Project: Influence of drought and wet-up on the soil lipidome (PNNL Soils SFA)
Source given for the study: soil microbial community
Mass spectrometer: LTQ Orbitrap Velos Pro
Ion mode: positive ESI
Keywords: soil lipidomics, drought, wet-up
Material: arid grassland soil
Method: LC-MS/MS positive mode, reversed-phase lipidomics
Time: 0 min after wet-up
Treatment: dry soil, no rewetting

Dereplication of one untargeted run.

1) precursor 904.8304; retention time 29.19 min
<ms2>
<Peak Mz="95.0850" i="15" ann="C7H11+"/>
<Peak Mz="97.1007" i="7" ann="C7H13+"/>
<Peak Mz="109.1008" i="11" ann="C8H13+"/>
<Peak Mz="121.1008" i="7" ann="C9H13+"/>
<Peak Mz="123.1166" i="8" ann="C9H15+"/>
<Peak Mz="135.1165" i="7" ann="C10H15+"/>
<Peak Mz="265.2519" i="16" ann="C18H33O+"/>
<Peak Mz="575.5024" i="12" ann="C37H67O4+"/>
<Peak Mz="577.5180" i="8" ann="C37H69O4+"/>
<Peak Mz="591.5336" i="7" ann="C38H71O4+"/>
<Peak Mz="603.5334" i="61" ann="C39H71O4+"/>
<Peak Mz="605.5490" i="100" ann="C39H73O4+"/>
<Peak Mz="607.5647" i="18" ann="C39H75O4+"/>
<Peak Mz="631.5645" i="18" ann="C41H75O4+"/>
</ms2>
Level 3: TG 54:2 | C57H106O6 | [M+NH4]+.

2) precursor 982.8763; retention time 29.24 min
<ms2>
<Peak Mz="95.0850" i="32" ann="C7H11+"/>
<Peak Mz="97.1007" i="15" ann="C7H13+"/>
<Peak Mz="107.0850" i="11" ann="C8H11+"/>
<Peak Mz="109.1008" i="25" ann="C8H13+"/>
<Peak Mz="121.1008" i="16" ann="C9H13+"/>
<Peak Mz="123.1164" i="16" ann="C9H15+"/>
<Peak Mz="135.1165" i="16" ann="C10H15+"/>
<Peak Mz="163.1477" i="11" ann="C12H19+"/>
<Peak Mz="263.2363" i="19" ann="C18H31O+"/>
<Peak Mz="349.3456" i="17" ann="C24H45O+"/>
<Peak Mz="599.5023" i="67" ann="C39H67O4+"/>
<Peak Mz="683.5955" i="11" ann="C45H79O4+"/>
<Peak Mz="685.6108" i="100" ann="C45H81O4+"/>
<Peak Mz="687.6270" i="23" ann="C45H83O4+"/>
</ms2>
Lipid: TG 60:5 (C63H112O6, [M+NH4]+).

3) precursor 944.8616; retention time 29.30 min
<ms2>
<Peak Mz="95.0850" i="35" ann="C7H11+"/>
<Peak Mz="97.1007" i="22" ann="C7H13+"/>
<Peak Mz="109.1008" i="27" ann="C8H13+"/>
<Peak Mz="121.1008" i="21" ann="C9H13+"/>
<Peak Mz="123.1165" i="16" ann="C9H15+"/>
<Peak Mz="135.1165" i="25" ann="C10H15+"/>
<Peak Mz="265.2518" i="19" ann="C18H33O+"/>
<Peak Mz="575.5018" i="35" ann="C37H67O4+"/>
<Peak Mz="603.5332" i="19" ann="C39H71O4+"/>
<Peak Mz="617.5487" i="53" ann="C40H73O4+"/>
<Peak Mz="631.5642" i="47" ann="C41H75O4+"/>
<Peak Mz="645.5803" i="100" ann="C42H77O4+"/>
<Peak Mz="659.5958" i="25" ann="C43H79O4+"/>
<Peak Mz="673.6111" i="50" ann="C44H81O4+"/>
</ms2>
triacylglycerol; TG 57:3; C60H110O6; [M+NH4]+.

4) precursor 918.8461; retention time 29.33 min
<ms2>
<Peak Mz="95.0850" i="26" ann="C7H11+"/>
<Peak Mz="97.1007" i="16" ann="C7H13+"/>
<Peak Mz="109.1008" i="23" ann="C8H13+"/>
<Peak Mz="135.1165" i="14" ann="C10H15+"/>
<Peak Mz="549.4865" i="24" ann="C35H65O4+"/>
<Peak Mz="591.5340" i="40" ann="C38H71O4+"/>
<Peak Mz="603.5329" i="28" ann="C39H71O4+"/>
<Peak Mz="605.5493" i="52" ann="C39H73O4+"/>
<Peak Mz="617.5488" i="19" ann="C40H73O4+"/>
<Peak Mz="619.5649" i="100" ann="C40H75O4+"/>
<Peak Mz="631.5638" i="34" ann="C41H75O4+"/>
<Peak Mz="633.5805" i="18" ann="C41H77O4+"/>
<Peak Mz="645.5803" i="37" ann="C42H77O4+"/>
<Peak Mz="647.5959" i="32" ann="C42H79O4+"/>
</ms2>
[M+NH4]+ of TG 55:2, C58H108O6 (rule-based lipid annotation).

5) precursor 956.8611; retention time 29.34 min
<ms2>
<Peak Mz="95.0850" i="26" ann="C7H11+"/>
<Peak Mz="97.1007" i="11" ann="C7H13+"/>
<Peak Mz="109.1008" i="18" ann="C8H13+"/>
<Peak Mz="121.1008" i="13" ann="C9H13+"/>
<Peak Mz="123.1165" i="14" ann="C9H15+"/>
<Peak Mz="135.1165" i="10" ann="C10H15+"/>
<Peak Mz="149.1323" i="8" ann="C11H17+"/>
<Peak Mz="163.1475" i="8" ann="C12H19+"/>
<Peak Mz="261.2209" i="8" ann="C18H29O+"/>
<Peak Mz="263.2366" i="17" ann="C18H31O+"/>
<Peak Mz="599.5023" i="58" ann="C39H67O4+"/>
<Peak Mz="657.5800" i="18" ann="C43H77O4+"/>
<Peak Mz="659.5955" i="100" ann="C43H79O4+"/>
<Peak Mz="661.6122" i="25" ann="C43H81O4+"/>
</ms2>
triacylglycerol; TG 58:4; C61H110O6; [M+NH4]+. Only the total of carbons and double bonds is known.

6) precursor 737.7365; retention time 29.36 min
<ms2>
<Peak Mz="93.0541" i="3"/>
<Peak Mz="95.0850" i="10" ann="C7H11+"/>
<Peak Mz="97.1005" i="12" ann="C7H13+"/>
<Peak Mz="99.1169" i="3"/>
<Peak Mz="109.1007" i="6" ann="C8H13+"/>
<Peak Mz="111.1165" i="8" ann="C8H15+"/>
<Peak Mz="123.1169" i="5" ann="C9H15+"/>
<Peak Mz="125.1322" i="4"/>
<Peak Mz="137.1314" i="4"/>
<Peak Mz="283.2633" i="8" ann="C18H35O2+"/>
<Peak Mz="299.2572" i="28" ann="C18H35O3+"/>
<Peak Mz="453.1228" i="3"/>
<Peak Mz="472.0330" i="3"/>
<Peak Mz="509.4918" i="100" ann="C33H65O3+"/>
</ms2>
The ion is C48H97O4+. Likely class: Glycerolipids. Confidence 0.91.

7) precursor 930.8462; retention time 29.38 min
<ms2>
<Peak Mz="573.5610" i="16" ann="C39H73O2+"/>
<Peak Mz="601.5233" i="29"/>
<Peak Mz="603.5733" i="22"/>
<Peak Mz="617.6108" i="52"/>
<Peak Mz="631.6364" i="66" ann="C43H83O2+"/>
<Peak Mz="633.6150" i="100" ann="C42H81O3+"/>
<Peak Mz="635.7188" i="13"/>
<Peak Mz="645.5574" i="10"/>
<Peak Mz="647.6209" i="20"/>
<Peak Mz="657.6907" i="16" ann="C46H89O+"/>
<Peak Mz="659.6071" i="18"/>
<Peak Mz="895.8852" i="8"/>
<Peak Mz="912.9421" i="13"/>
<Peak Mz="913.9047" i="39"/>
</ms2>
The ion is C59H112NO6+. Likely class: Glycerolipids. Confidence 0.98.

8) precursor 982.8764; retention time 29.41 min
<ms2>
<Peak Mz="93.0694" i="19" ann="C7H9+"/>
<Peak Mz="95.0850" i="51" ann="C7H11+"/>
<Peak Mz="97.1006" i="17" ann="C7H13+"/>
<Peak Mz="107.0851" i="19" ann="C8H11+"/>
<Peak Mz="109.1008" i="36" ann="C8H13+"/>
<Peak Mz="121.1008" i="33" ann="C9H13+"/>
<Peak Mz="123.1165" i="23" ann="C9H15+"/>
<Peak Mz="135.1165" i="25" ann="C10H15+"/>
<Peak Mz="261.2206" i="25" ann="C18H29O+"/>
<Peak Mz="263.2362" i="18" ann="C18H31O+"/>
<Peak Mz="597.4864" i="81" ann="C39H65O4+"/>
<Peak Mz="599.5019" i="20" ann="C39H67O4+"/>
<Peak Mz="685.6109" i="89" ann="C45H81O4+"/>
<Peak Mz="687.6268" i="100" ann="C45H83O4+"/>
</ms2>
Lipid: TG 60:5 (C63H112O6, [M+NH4]+).

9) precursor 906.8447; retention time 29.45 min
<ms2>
<Peak Mz="95.0850" i="22" ann="C7H11+"/>
<Peak Mz="97.1007" i="14" ann="C7H13+"/>
<Peak Mz="109.1008" i="18" ann="C8H13+"/>
<Peak Mz="123.1165" i="13" ann="C9H15+"/>
<Peak Mz="579.5338" i="29" ann="C37H71O4+"/>
<Peak Mz="591.5343" i="62" ann="C38H71O4+"/>
<Peak Mz="593.5490" i="13" ann="C38H73O4+"/>
<Peak Mz="605.5494" i="27" ann="C39H73O4+"/>
<Peak Mz="607.5646" i="41" ann="C39H75O4+"/>
<Peak Mz="619.5653" i="100" ann="C40H75O4+"/>
<Peak Mz="621.5800" i="12" ann="C40H77O4+"/>
<Peak Mz="633.5809" i="13" ann="C41H77O4+"/>
<Peak Mz="635.5960" i="12" ann="C41H79O4+"/>
<Peak Mz="647.5961" i="15" ann="C42H79O4+"/>
</ms2>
[M+NH4]+ of TG 54:1, C57H108O6 (rule-based lipid annotation).

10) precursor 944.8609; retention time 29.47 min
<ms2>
<Peak Mz="95.0850" i="48" ann="C7H11+"/>
<Peak Mz="97.1007" i="25" ann="C7H13+"/>
<Peak Mz="109.1008" i="40" ann="C8H13+"/>
<Peak Mz="121.1009" i="25" ann="C9H13+"/>
<Peak Mz="123.1165" i="25" ann="C9H15+"/>
<Peak Mz="135.1165" i="29" ann="C10H15+"/>
<Peak Mz="149.1322" i="16" ann="C11H17+"/>
<Peak Mz="265.2519" i="23" ann="C18H33O+"/>
<Peak Mz="575.5023" i="21" ann="C37H67O4+"/>
<Peak Mz="601.5176" i="46" ann="C39H69O4+"/>
<Peak Mz="617.5488" i="43" ann="C40H73O4+"/>
<Peak Mz="631.5643" i="75" ann="C41H75O4+"/>
<Peak Mz="645.5804" i="100" ann="C42H77O4+"/>
<Peak Mz="647.5960" i="80" ann="C42H79O4+"/>
</ms2>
Lipid: TG 57:3 (C60H110O6, [M+NH4]+).

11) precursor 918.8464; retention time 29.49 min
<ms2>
<Peak Mz="95.0851" i="39" ann="C7H11+"/>
<Peak Mz="97.1007" i="23" ann="C7H13+"/>
<Peak Mz="109.1008" i="33" ann="C8H13+"/>
<Peak Mz="575.5021" i="37" ann="C37H67O4+"/>
<Peak Mz="591.5337" i="42" ann="C38H71O4+"/>
<Peak Mz="603.5330" i="32" ann="C39H71O4+"/>
<Peak Mz="605.5491" i="91" ann="C39H73O4+"/>
<Peak Mz="617.5490" i="29" ann="C40H73O4+"/>
<Peak Mz="619.5649" i="100" ann="C40H75O4+"/>
<Peak Mz="621.5803" i="46" ann="C40H77O4+"/>
<Peak Mz="631.5638" i="28" ann="C41H75O4+"/>
<Peak Mz="633.5809" i="33" ann="C41H77O4+"/>
<Peak Mz="645.5804" i="71" ann="C42H77O4+"/>
<Peak Mz="647.5958" i="41" ann="C42H79O4+"/>
</ms2>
[M+NH4]+ of TG 55:2, C58H108O6 (rule-based lipid annotation). Sum composition; the individual chains are not resolved.

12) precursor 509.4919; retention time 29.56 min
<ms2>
<Peak Mz="95.0849" i="24" ann="C7H11+"/>
<Peak Mz="97.1006" i="17" ann="C7H13+"/>
<Peak Mz="99.1163" i="9" ann="C7H15+"/>
<Peak Mz="109.1008" i="14" ann="C8H13+"/>
<Peak Mz="111.1164" i="14" ann="C8H15+"/>
<Peak Mz="123.1161" i="10" ann="C9H15+"/>
<Peak Mz="125.1323" i="7" ann="C9H17+"/>
<Peak Mz="137.1324" i="7" ann="C10H17+"/>
<Peak Mz="151.1477" i="4" ann="C11H19+"/>
<Peak Mz="207.2105" i="3" ann="C15H27+"/>
<Peak Mz="225.2211" i="6" ann="C15H29O+"/>
<Peak Mz="243.2312" i="4" ann="C15H31O2+"/>
<Peak Mz="283.2623" i="15" ann="C18H35O2+"/>
<Peak Mz="509.4919" i="100" ann="precursor"/>
</ms2>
Best ion formula, uncertain: C33H65O3+. Confidence 0.66.

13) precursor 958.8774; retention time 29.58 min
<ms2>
<Peak Mz="95.0850" i="26" ann="C7H11+"/>
<Peak Mz="97.1007" i="16" ann="C7H13+"/>
<Peak Mz="109.1008" i="19" ann="C8H13+"/>
<Peak Mz="121.1008" i="14" ann="C9H13+"/>
<Peak Mz="123.1165" i="11" ann="C9H15+"/>
<Peak Mz="135.1166" i="15" ann="C10H15+"/>
<Peak Mz="237.2209" i="10" ann="C16H29O+"/>
<Peak Mz="265.2519" i="17" ann="C18H33O+"/>
<Peak Mz="547.4711" i="11" ann="C35H63O4+"/>
<Peak Mz="575.5019" i="37" ann="C37H67O4+"/>
<Peak Mz="603.5333" i="31" ann="C39H71O4+"/>
<Peak Mz="631.5641" i="46" ann="C41H75O4+"/>
<Peak Mz="659.5956" i="100" ann="C43H79O4+"/>
<Peak Mz="687.6268" i="57" ann="C45H83O4+"/>
</ms2>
triacylglycerol; TG 58:3; C61H112O6; [M+NH4]+. Only the total of carbons and double bonds is known.

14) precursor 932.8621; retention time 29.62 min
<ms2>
<Peak Mz="95.0850" i="47" ann="C7H11+"/>
<Peak Mz="97.1006" i="28" ann="C7H13+"/>
<Peak Mz="109.1008" i="35" ann="C8H13+"/>
<Peak Mz="123.1164" i="23" ann="C9H15+"/>
<Peak Mz="549.4865" i="58" ann="C35H65O4+"/>
<Peak Mz="577.5174" i="37" ann="C37H69O4+"/>
<Peak Mz="603.5326" i="21" ann="C39H71O4+"/>
<Peak Mz="605.5488" i="55" ann="C39H73O4+"/>
<Peak Mz="619.5648" i="37" ann="C40H75O4+"/>
<Peak Mz="631.5641" i="19" ann="C41H75O4+"/>
<Peak Mz="633.5800" i="100" ann="C41H77O4+"/>
<Peak Mz="645.5806" i="26" ann="C42H77O4+"/>
<Peak Mz="659.5950" i="82" ann="C43H79O4+"/>
<Peak Mz="661.6115" i="53" ann="C43H81O4+"/>
</ms2>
Lipid: TG 56:2 (C59H110O6, [M+NH4]+).

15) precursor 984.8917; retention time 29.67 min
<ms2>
<Peak Mz="95.0851" i="29" ann="C7H11+"/>
<Peak Mz="97.1008" i="16" ann="C7H13+"/>
<Peak Mz="109.1009" i="25" ann="C8H13+"/>
<Peak Mz="121.1010" i="15" ann="C9H13+"/>
<Peak Mz="123.1166" i="15" ann="C9H15+"/>
<Peak Mz="135.1167" i="14" ann="C10H15+"/>
<Peak Mz="263.2366" i="17" ann="C18H31O+"/>
<Peak Mz="265.2521" i="14" ann="C18H33O+"/>
<Peak Mz="349.3459" i="18" ann="C24H45O+"/>
<Peak Mz="601.5180" i="83" ann="C39H69O4+"/>
<Peak Mz="629.5494" i="30" ann="C41H73O4+"/>
<Peak Mz="657.5806" i="36" ann="C43H77O4+"/>
<Peak Mz="685.6115" i="76" ann="C45H81O4+"/>
<Peak Mz="687.6274" i="100" ann="C45H83O4+"/>
</ms2>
Lipid: TG 60:4 (C63H114O6, [M+NH4]+).

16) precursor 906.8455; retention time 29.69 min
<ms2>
<Peak Mz="95.0850" i="34" ann="C7H11+"/>
<Peak Mz="109.1007" i="29" ann="C8H13+"/>
<Peak Mz="283.2625" i="100" ann="C18H35O2+"/>
<Peak Mz="311.2935" i="62" ann="C20H39O2+"/>
<Peak Mz="577.5177" i="44" ann="C37H69O4+"/>
<Peak Mz="591.5336" i="45" ann="C38H71O4+"/>
<Peak Mz="593.5489" i="27" ann="C38H73O4+"/>
<Peak Mz="605.5490" i="59" ann="C39H73O4+"/>
<Peak Mz="607.5644" i="74" ann="C39H75O4+"/>
<Peak Mz="619.5645" i="64" ann="C40H75O4+"/>
<Peak Mz="621.5805" i="25" ann="C40H77O4+"/>
<Peak Mz="633.5799" i="67" ann="C41H77O4+"/>
<Peak Mz="635.5958" i="33" ann="C41H79O4+"/>
<Peak Mz="647.5967" i="29" ann="C42H79O4+"/>
</ms2>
Lipid: TG 54:1 (C57H108O6, [M+NH4]+).

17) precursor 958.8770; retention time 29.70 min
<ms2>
<Peak Mz="95.0850" i="17" ann="C7H11+"/>
<Peak Mz="97.1007" i="11" ann="C7H13+"/>
<Peak Mz="109.1008" i="14" ann="C8H13+"/>
<Peak Mz="121.1009" i="10" ann="C9H13+"/>
<Peak Mz="123.1165" i="9" ann="C9H15+"/>
<Peak Mz="135.1165" i="12" ann="C10H15+"/>
<Peak Mz="265.2520" i="17" ann="C18H33O+"/>
<Peak Mz="575.5019" i="26" ann="C37H67O4+"/>
<Peak Mz="603.5331" i="40" ann="C39H71O4+"/>
<Peak Mz="631.5641" i="34" ann="C41H75O4+"/>
<Peak Mz="659.5956" i="100" ann="C43H79O4+"/>
<Peak Mz="661.6123" i="16" ann="C43H81O4+"/>
<Peak Mz="685.6118" i="12" ann="C45H81O4+"/>
<Peak Mz="687.6268" i="20" ann="C45H83O4+"/>
</ms2>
Lipid: TG 58:3 (C61H112O6, [M+NH4]+). Sum composition; the individual chains are not resolved.

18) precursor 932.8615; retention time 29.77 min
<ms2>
<Peak Mz="95.0850" i="16" ann="C7H11+"/>
<Peak Mz="97.1006" i="10" ann="C7H13+"/>
<Peak Mz="109.1008" i="13" ann="C8H13+"/>
<Peak Mz="121.1008" i="9" ann="C9H13+"/>
<Peak Mz="123.1165" i="8" ann="C9H15+"/>
<Peak Mz="135.1165" i="9" ann="C10H15+"/>
<Peak Mz="265.2518" i="16" ann="C18H33O+"/>
<Peak Mz="549.4863" i="9" ann="C35H65O4+"/>
<Peak Mz="577.5177" i="16" ann="C37H69O4+"/>
<Peak Mz="603.5330" i="39" ann="C39H71O4+"/>
<Peak Mz="605.5484" i="13" ann="C39H73O4+"/>
<Peak Mz="633.5799" i="100" ann="C41H77O4+"/>
<Peak Mz="659.5952" i="21" ann="C43H79O4+"/>
<Peak Mz="661.6119" i="23" ann="C43H81O4+"/>
</ms2>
Level 3: TG 56:2 | C59H110O6 | [M+NH4]+.

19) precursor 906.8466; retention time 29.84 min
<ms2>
<Peak Mz="95.0850" i="25" ann="C7H11+"/>
<Peak Mz="97.1007" i="14" ann="C7H13+"/>
<Peak Mz="109.1007" i="19" ann="C8H13+"/>
<Peak Mz="111.1164" i="9" ann="C8H15+"/>
<Peak Mz="123.1164" i="13" ann="C9H15+"/>
<Peak Mz="265.2517" i="16" ann="C18H33O+"/>
<Peak Mz="283.2627" i="11" ann="C18H35O2+"/>
<Peak Mz="549.4864" i="18" ann="C35H65O4+"/>
<Peak Mz="577.5175" i="58" ann="C37H69O4+"/>
<Peak Mz="605.5488" i="100" ann="C39H73O4+"/>
<Peak Mz="607.5641" i="89" ann="C39H75O4+"/>
<Peak Mz="619.5638" i="9" ann="C40H75O4+"/>
<Peak Mz="633.5798" i="75" ann="C41H77O4+"/>
<Peak Mz="635.5967" i="18" ann="C41H79O4+"/>
</ms2>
triacylglycerol; TG 54:1; C57H108O6; [M+NH4]+. Sum composition; the individual chains are not resolved.

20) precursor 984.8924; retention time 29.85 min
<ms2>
<Peak Mz="95.0850" i="25" ann="C7H11+"/>
<Peak Mz="97.1007" i="13" ann="C7H13+"/>
<Peak Mz="109.1008" i="20" ann="C8H13+"/>
<Peak Mz="121.1008" i="12" ann="C9H13+"/>
<Peak Mz="123.1165" i="14" ann="C9H15+"/>
<Peak Mz="135.1165" i="13" ann="C10H15+"/>
<Peak Mz="263.2364" i="15" ann="C18H31O+"/>
<Peak Mz="265.2518" i="12" ann="C18H33O+"/>
<Peak Mz="349.3457" i="15" ann="C24H45O+"/>
<Peak Mz="599.5029" i="13" ann="C39H67O4+"/>
<Peak Mz="601.5176" i="67" ann="C39H69O4+"/>
<Peak Mz="657.5806" i="14" ann="C43H77O4+"/>
<Peak Mz="685.6108" i="58" ann="C45H81O4+"/>
<Peak Mz="687.6268" i="100" ann="C45H83O4+"/>
</ms2>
triacylglycerol; TG 60:4; C63H114O6; [M+NH4]+.

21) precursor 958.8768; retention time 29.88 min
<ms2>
<Peak Mz="95.0850" i="26" ann="C7H11+"/>
<Peak Mz="97.1007" i="12" ann="C7H13+"/>
<Peak Mz="109.1008" i="19" ann="C8H13+"/>
<Peak Mz="121.1009" i="12" ann="C9H13+"/>
<Peak Mz="123.1164" i="14" ann="C9H15+"/>
<Peak Mz="135.1165" i="13" ann="C10H15+"/>
<Peak Mz="263.2364" i="13" ann="C18H31O+"/>
<Peak Mz="265.2519" i="16" ann="C18H33O+"/>
<Peak Mz="575.5020" i="14" ann="C37H67O4+"/>
<Peak Mz="601.5176" i="78" ann="C39H69O4+"/>
<Peak Mz="631.5643" i="9" ann="C41H75O4+"/>
<Peak Mz="659.5955" i="88" ann="C43H79O4+"/>
<Peak Mz="661.6118" i="100" ann="C43H81O4+"/>
<Peak Mz="685.6121" i="12" ann="C45H81O4+"/>
</ms2>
[M+NH4]+ of TG 58:3, C61H112O6 (rule-based lipid annotation).

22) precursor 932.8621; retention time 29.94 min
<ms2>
<Peak Mz="95.0851" i="34" ann="C7H11+"/>
<Peak Mz="97.1007" i="18" ann="C7H13+"/>
<Peak Mz="109.1008" i="29" ann="C8H13+"/>
<Peak Mz="123.1165" i="21" ann="C9H15+"/>
<Peak Mz="265.2519" i="17" ann="C18H33O+"/>
<Peak Mz="575.5021" i="94" ann="C37H67O4+"/>
<Peak Mz="603.5330" i="51" ann="C39H71O4+"/>
<Peak Mz="605.5491" i="17" ann="C39H73O4+"/>
<Peak Mz="619.5659" i="17" ann="C40H75O4+"/>
<Peak Mz="631.5637" i="18" ann="C41H75O4+"/>
<Peak Mz="633.5800" i="100" ann="C41H77O4+"/>
<Peak Mz="635.5964" i="94" ann="C41H79O4+"/>
<Peak Mz="659.5954" i="92" ann="C43H79O4+"/>
<Peak Mz="661.6121" i="31" ann="C43H81O4+"/>
</ms2>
[M+NH4]+ of TG 56:2, C59H110O6 (rule-based lipid annotation). Sum composition; the individual chains are not resolved.

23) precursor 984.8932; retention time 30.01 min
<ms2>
<Peak Mz="95.0851" i="18" ann="C7H11+"/>
<Peak Mz="97.1007" i="7" ann="C7H13+"/>
<Peak Mz="109.1009" i="13" ann="C8H13+"/>
<Peak Mz="121.1010" i="6" ann="C9H13+"/>
<Peak Mz="123.1166" i="10" ann="C9H15+"/>
<Peak Mz="135.1167" i="6" ann="C10H15+"/>
<Peak Mz="137.1324" i="6" ann="C10H17+"/>
<Peak Mz="245.2258" i="6" ann="C18H29+"/>
<Peak Mz="263.2365" i="16" ann="C18H31O+"/>
<Peak Mz="384.3258" i="7" ann="C26H42NO+"/>
<Peak Mz="599.5027" i="56" ann="C39H67O4+"/>
<Peak Mz="685.6096" i="6" ann="C45H81O4+"/>
<Peak Mz="687.6273" i="100" ann="C45H83O4+"/>
<Peak Mz="689.6434" i="7" ann="C45H85O4+"/>
</ms2>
[M+NH4]+ of TG 60:4, C63H114O6 (rule-based lipid annotation).

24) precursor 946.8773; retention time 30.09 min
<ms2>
<Peak Mz="95.0851" i="27" ann="C7H11+"/>
<Peak Mz="97.1007" i="17" ann="C7H13+"/>
<Peak Mz="109.1008" i="21" ann="C8H13+"/>
<Peak Mz="265.2519" i="16" ann="C18H33O+"/>
<Peak Mz="577.5176" i="25" ann="C37H69O4+"/>
<Peak Mz="603.5337" i="28" ann="C39H71O4+"/>
<Peak Mz="617.5486" i="16" ann="C40H73O4+"/>
<Peak Mz="619.5654" i="26" ann="C40H75O4+"/>
<Peak Mz="633.5804" i="29" ann="C41H77O4+"/>
<Peak Mz="647.5960" i="100" ann="C42H79O4+"/>
<Peak Mz="659.5954" i="16" ann="C43H79O4+"/>
<Peak Mz="661.6122" i="20" ann="C43H81O4+"/>
<Peak Mz="673.6116" i="30" ann="C44H81O4+"/>
<Peak Mz="675.6274" i="17" ann="C44H83O4+"/>
</ms2>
Level 3: TG 57:2 | C60H112O6 | [M+NH4]+. Only the total of carbons and double bonds is known.

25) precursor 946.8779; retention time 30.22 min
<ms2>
<Peak Mz="95.0850" i="33" ann="C7H11+"/>
<Peak Mz="97.1007" i="19" ann="C7H13+"/>
<Peak Mz="109.1008" i="28" ann="C8H13+"/>
<Peak Mz="135.1164" i="19" ann="C10H15+"/>
<Peak Mz="265.2520" i="19" ann="C18H33O+"/>
<Peak Mz="575.5018" i="27" ann="C37H67O4+"/>
<Peak Mz="603.5330" i="39" ann="C39H71O4+"/>
<Peak Mz="619.5655" i="18" ann="C40H75O4+"/>
<Peak Mz="633.5800" i="27" ann="C41H77O4+"/>
<Peak Mz="647.5956" i="100" ann="C42H79O4+"/>
<Peak Mz="649.6122" i="19" ann="C42H81O4+"/>
<Peak Mz="661.6118" i="23" ann="C43H81O4+"/>
<Peak Mz="673.6111" i="22" ann="C44H81O4+"/>
<Peak Mz="675.6269" i="27" ann="C44H83O4+"/>
</ms2>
Lipid: TG 57:2 (C60H112O6, [M+NH4]+).

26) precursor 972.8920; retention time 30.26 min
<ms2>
<Peak Mz="95.0850" i="39" ann="C7H11+"/>
<Peak Mz="97.1006" i="18" ann="C7H13+"/>
<Peak Mz="109.1008" i="31" ann="C8H13+"/>
<Peak Mz="121.1008" i="21" ann="C9H13+"/>
<Peak Mz="123.1165" i="21" ann="C9H15+"/>
<Peak Mz="135.1165" i="21" ann="C10H15+"/>
<Peak Mz="137.1322" i="12" ann="C10H17+"/>
<Peak Mz="263.2364" i="16" ann="C18H31O+"/>
<Peak Mz="265.2518" i="20" ann="C18H33O+"/>
<Peak Mz="601.5175" i="86" ann="C39H69O4+"/>
<Peak Mz="645.5802" i="23" ann="C42H77O4+"/>
<Peak Mz="659.5964" i="23" ann="C43H79O4+"/>
<Peak Mz="673.6109" i="96" ann="C44H81O4+"/>
<Peak Mz="675.6265" i="100" ann="C44H83O4+"/>
</ms2>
Lipid: TG 59:3 (C62H114O6, [M+NH4]+).

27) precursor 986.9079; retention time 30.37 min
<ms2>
<Peak Mz="95.0850" i="26" ann="C7H11+"/>
<Peak Mz="97.1007" i="17" ann="C7H13+"/>
<Peak Mz="109.1008" i="21" ann="C8H13+"/>
<Peak Mz="111.1164" i="11" ann="C8H15+"/>
<Peak Mz="121.1009" i="15" ann="C9H13+"/>
<Peak Mz="123.1165" i="12" ann="C9H15+"/>
<Peak Mz="135.1165" i="15" ann="C10H15+"/>
<Peak Mz="265.2519" i="21" ann="C18H33O+"/>
<Peak Mz="293.2834" i="14" ann="C20H37O+"/>
<Peak Mz="603.5336" i="43" ann="C39H71O4+"/>
<Peak Mz="631.5645" i="31" ann="C41H75O4+"/>
<Peak Mz="659.5956" i="86" ann="C43H79O4+"/>
<Peak Mz="687.6268" i="100" ann="C45H83O4+"/>
<Peak Mz="715.6594" i="15" ann="C47H87O4+"/>
</ms2>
[M+NH4]+ of TG 60:3, C63H116O6 (rule-based lipid annotation).

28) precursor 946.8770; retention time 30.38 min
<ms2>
<Peak Mz="95.0850" i="60" ann="C7H11+"/>
<Peak Mz="97.1006" i="31" ann="C7H13+"/>
<Peak Mz="109.1008" i="49" ann="C8H13+"/>
<Peak Mz="121.1007" i="25" ann="C9H13+"/>
<Peak Mz="123.1165" i="37" ann="C9H15+"/>
<Peak Mz="135.1166" i="24" ann="C10H15+"/>
<Peak Mz="575.5017" i="86" ann="C37H67O4+"/>
<Peak Mz="619.5649" i="25" ann="C40H75O4+"/>
<Peak Mz="633.5797" i="62" ann="C41H77O4+"/>
<Peak Mz="647.5956" i="72" ann="C42H79O4+"/>
<Peak Mz="649.6117" i="100" ann="C42H81O4+"/>
<Peak Mz="661.6129" i="34" ann="C43H81O4+"/>
<Peak Mz="673.6109" i="76" ann="C44H81O4+"/>
<Peak Mz="675.6261" i="42" ann="C44H83O4+"/>
</ms2>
[M+NH4]+ of TG 57:2, C60H112O6 (rule-based lipid annotation).

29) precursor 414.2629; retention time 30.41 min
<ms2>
<Peak Mz="97.0643" i="2" ann="C6H9O+"/>
<Peak Mz="109.0645" i="2" ann="C7H9O+"/>
<Peak Mz="123.1165" i="1"/>
<Peak Mz="200.0703" i="1"/>
<Peak Mz="216.0652" i="38" ann="C12H10NO3+ (loss of C13H26O)"/>
<Peak Mz="230.0808" i="2" ann="C13H12NO3+ (loss of C12H24O)"/>
<Peak Mz="242.1170" i="1"/>
<Peak Mz="244.0965" i="1"/>
<Peak Mz="256.0966" i="1"/>
<Peak Mz="258.1120" i="1"/>
<Peak Mz="396.2523" i="11" ann="C25H34NO3+ (loss of H2O)"/>
<Peak Mz="414.2629" i="100" ann="precursor"/>
</ms2>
Ion C25H36NO4+, likely [M+H]+ of C25H35NO4; structure open. Confidence 0.99.
Structure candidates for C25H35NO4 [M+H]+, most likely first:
- CCC(C)CC(C)CCC1CCCC(c2c(O)c(-c3ccc(O)cc3)c[nH]c2=O)O1: 0.21
- CCC(C)CC(C)CCC1CCCC(c2c(O)c(-c3ccccc3)cn(O)c2=O)O1 (in silico): 0.04
- other: 0.75

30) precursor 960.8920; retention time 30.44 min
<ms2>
<Peak Mz="95.0850" i="33" ann="C7H11+"/>
<Peak Mz="97.1007" i="20" ann="C7H13+"/>
<Peak Mz="109.1008" i="24" ann="C8H13+"/>
<Peak Mz="123.1166" i="16" ann="C9H15+"/>
<Peak Mz="265.2520" i="19" ann="C18H33O+"/>
<Peak Mz="349.3457" i="13" ann="C24H45O+"/>
<Peak Mz="577.5176" i="65" ann="C37H69O4+"/>
<Peak Mz="603.5334" i="16" ann="C39H71O4+"/>
<Peak Mz="605.5494" i="20" ann="C39H73O4+"/>
<Peak Mz="633.5804" i="26" ann="C41H77O4+"/>
<Peak Mz="647.5955" i="14" ann="C42H79O4+"/>
<Peak Mz="659.5960" i="15" ann="C43H79O4+"/>
<Peak Mz="661.6121" i="100" ann="C43H81O4+"/>
<Peak Mz="687.6268" i="68" ann="C45H83O4+"/>
</ms2>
triacylglycerol; TG 58:2; C61H114O6; [M+NH4]+. Sum composition; the individual chains are not resolved.

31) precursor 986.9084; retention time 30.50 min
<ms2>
<Peak Mz="95.0851" i="15" ann="C7H11+"/>
<Peak Mz="97.1008" i="10" ann="C7H13+"/>
<Peak Mz="109.1009" i="11" ann="C8H13+"/>
<Peak Mz="111.1165" i="7" ann="C8H15+"/>
<Peak Mz="121.1009" i="9" ann="C9H13+"/>
<Peak Mz="123.1166" i="7" ann="C9H15+"/>
<Peak Mz="135.1166" i="10" ann="C10H15+"/>
<Peak Mz="265.2522" i="17" ann="C18H33O+"/>
<Peak Mz="349.3459" i="10" ann="C24H45O+"/>
<Peak Mz="603.5334" i="53" ann="C39H71O4+"/>
<Peak Mz="631.5647" i="12" ann="C41H75O4+"/>
<Peak Mz="659.5960" i="25" ann="C43H79O4+"/>
<Peak Mz="687.6272" i="100" ann="C45H83O4+"/>
<Peak Mz="715.6599" i="7" ann="C47H87O4+"/>
</ms2>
triacylglycerol; TG 60:3; C63H116O6; [M+NH4]+.

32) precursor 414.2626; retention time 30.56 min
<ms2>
<Peak Mz="97.0643" i="2" ann="C6H9O+"/>
<Peak Mz="109.0645" i="2" ann="C7H9O+"/>
<Peak Mz="123.1167" i="1"/>
<Peak Mz="200.0703" i="1"/>
<Peak Mz="201.0778" i="1"/>
<Peak Mz="204.0653" i="1"/>
<Peak Mz="216.0652" i="38" ann="C12H10NO3+ (loss of C13H26O)"/>
<Peak Mz="230.0808" i="2" ann="C13H12NO3+ (loss of C12H24O)"/>
<Peak Mz="242.1176" i="1"/>
<Peak Mz="244.0966" i="1"/>
<Peak Mz="256.0970" i="1"/>
<Peak Mz="258.1119" i="1"/>
<Peak Mz="396.2524" i="10" ann="C25H34NO3+ (loss of H2O)"/>
<Peak Mz="414.2630" i="100" ann="precursor"/>
</ms2>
Ion C25H36NO4+, likely [M+H]+ of C25H35NO4; structure open. Confidence 0.99.
Structure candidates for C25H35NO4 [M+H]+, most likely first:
- CCC(C)CC(C)CCC1CCCC(c2c(O)c(-c3ccc(O)cc3)c[nH]c2=O)O1: 0.21
- CCC(C)CC(C)CCC1CCCC(c2c(O)c(-c3ccccc3)cn(O)c2=O)O1 (in silico): 0.04
- other: 0.75

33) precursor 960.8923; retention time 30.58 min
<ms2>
<Peak Mz="95.0850" i="14" ann="C7H11+"/>
<Peak Mz="97.1007" i="8" ann="C7H13+"/>
<Peak Mz="109.1008" i="11" ann="C8H13+"/>
<Peak Mz="121.1009" i="8" ann="C9H13+"/>
<Peak Mz="123.1165" i="6" ann="C9H15+"/>
<Peak Mz="135.1165" i="8" ann="C10H15+"/>
<Peak Mz="265.2519" i="16" ann="C18H33O+"/>
<Peak Mz="575.5023" i="7" ann="C37H67O4+"/>
<Peak Mz="577.5177" i="12" ann="C37H69O4+"/>
<Peak Mz="603.5332" i="43" ann="C39H71O4+"/>
<Peak Mz="633.5795" i="6" ann="C41H77O4+"/>
<Peak Mz="661.6118" i="100" ann="C43H81O4+"/>
<Peak Mz="687.6265" i="14" ann="C45H83O4+"/>
<Peak Mz="689.6422" i="11" ann="C45H85O4+"/>
</ms2>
triacylglycerol; TG 58:2; C61H114O6; [M+NH4]+. Sum composition; the individual chains are not resolved.
